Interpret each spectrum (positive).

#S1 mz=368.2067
(333.170,999) (C19H25O5+ (loss of H2O + NH3)); (351.181,814) (C19H27O6+ (loss of NH3)); (351.143,594); (315.159,543) (C19H23O4+ (loss of 2 H2O + NH3)); (287.164,531) (C18H23O3+ (loss of CH7NO3)); (333.133,499); (305.175,427) (C18H25O4+ (loss of CH5NO2)); (305.138,407) (C17H21O5+ (loss of C2H9NO)); (269.153,231) (C18H21O2+ (loss of CH9NO4)); (287.128,227) (C17H19O4+ (loss of C2H11NO2)).
Result: C19H30NO6+; most likely C19H26O6 as [M+NH4]+. No structure assigned. Eluted at 393 s.

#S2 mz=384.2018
(349.165,999) (C19H25O6+ (loss of H2O + NH3)); (367.175,611) (C19H27O7+ (loss of NH3)); (303.159,546) (C18H23O4+ (loss of CH7NO3)); (331.154,529) (C19H23O5+ (loss of 2 H2O + NH3)); (321.170,422) (C18H25O5+ (loss of CH5NO2)); (349.127,295); (285.149,289) (C18H21O3+ (loss of CH9NO4)); (367.137,262); (307.154,246) (C17H23O5+ (loss of C2H7NO2)); (243.138,238) (C16H19O2+).
Result: C19H30NO7+; most likely C19H26O7 as [M+NH4]+. No structure assigned. Eluted at 381 s.

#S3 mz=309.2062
(111.081,999) (C7H11O+); (155.107,855) (C9H15O2+); (309.206,625) (C18H29O4+ (precursor)); (291.195,480) (C18H27O3+ (loss of H2O)); (137.096,315) (C9H13O+); (113.096,289) (C7H13O+); (95.086,269) (C7H11+); (97.065,205) (C6H9O+); (93.070,145) (C7H9+); (135.117,144) (C10H15+).
Result: Composition C18H29O4+; not identified further. Eluted at 387 s.

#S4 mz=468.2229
(433.186,999) (C23H29O8+ (loss of H2O + NH3)); (415.169,712); (387.181,683) (C22H27O6+ (loss of CH7NO3)); (369.170,525) (C22H25O5+ (loss of CH9NO4)); (451.202,425); (135.081,425) (C9H11O+); (415.216,377); (397.161,363); (405.196,360); (373.165,348) (C21H25O6+ (loss of C2H9NO3)).
Result: C23H34NO9+; most likely C23H30O9 as [M+NH4]+. No structure assigned. Eluted at 385 s.

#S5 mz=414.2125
(379.176,999) (C20H27O7+ (loss of H2O + NH3)); (361.165,705) (C20H25O6+ (loss of 2 H2O + NH3)); (333.170,596) (C19H25O5+ (loss of CH7NO3)); (397.191,414); (351.181,393) (C19H27O6+ (loss of CH5NO2)); (315.159,390) (C19H23O4+ (loss of CH9NO4)); (319.154,387) (C18H23O5+ (loss of C2H9NO3)); (379.136,320); (301.143,307) (C18H21O4+); (365.160,303) (C19H25O7+ (loss of CH7NO)).
Result: C20H32NO8+; most likely C20H28O8 as [M+NH4]+. No structure assigned. Eluted at 383 s.

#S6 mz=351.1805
(249.112,999) (C14H17O4+); (351.180,799) (C19H27O6+ (precursor)); (97.029,680) (C5H5O2+); (333.170,194) (C19H25O5+ (loss of H2O)); (319.153,184); (334.172,167); (147.081,132) (C10H11O+); (287.164,127) (C18H23O3+ (loss of CH2O2 + H2O)); (203.107,126) (C13H15O2+); (205.122,121) (C13H17O2+).
Result: Composition C19H27O6+; not identified further. Eluted at 382 s.

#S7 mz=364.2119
(329.175,999) (C20H25O4+ (loss of H2O + NH3)); (285.185,585) (C19H25O2+ (loss of CH5NO3)); (347.149,528); (347.186,457) (C20H27O5+ (loss of NH3)); (193.086,411) (C11H13O3+); (329.138,314); (311.164,271) (C20H23O3+ (loss of 2 H2O + NH3)); (201.112,265) (C10H17O4+); (301.144,252) (C18H21O4+ (loss of C2H9NO)); (301.180,249) (C19H25O3+ (loss of CH5NO2)).
Result: C20H30NO5+; most likely C20H26O5 as [M+NH4]+. No structure assigned. Eluted at 388 s.

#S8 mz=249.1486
(200.120,999) (C14H16O+•); (249.149,869) (C15H21O3+ (precursor)); (193.086,584) (C11H13O3+ (loss of C4H8)); (213.128,584) (C15H17O+ (loss of 2 H2O)); (231.138,416) (C15H19O2+ (loss of H2O)); (175.076,245) (C11H11O2+ (loss of C4H10O)); (195.117,205) (C15H15+ (loss of 3 H2O)); (147.081,197) (C10H11O+); (133.065,190) (C9H9O+); (151.075,185) (C9H11O2+ (loss of C6H10O)).
Result: Composition C15H21O3+; not identified further. Eluted at 392 s.

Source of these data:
Source given for the study: Ocean Environmental Samples
MS platform: Q Exactive
Study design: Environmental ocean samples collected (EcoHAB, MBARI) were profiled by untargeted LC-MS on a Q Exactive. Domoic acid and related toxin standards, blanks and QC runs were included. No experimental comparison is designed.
Method: Q Exactive
Title: 220420 EcoHABMBARI0421 EnvMetabOrbi
MassIVE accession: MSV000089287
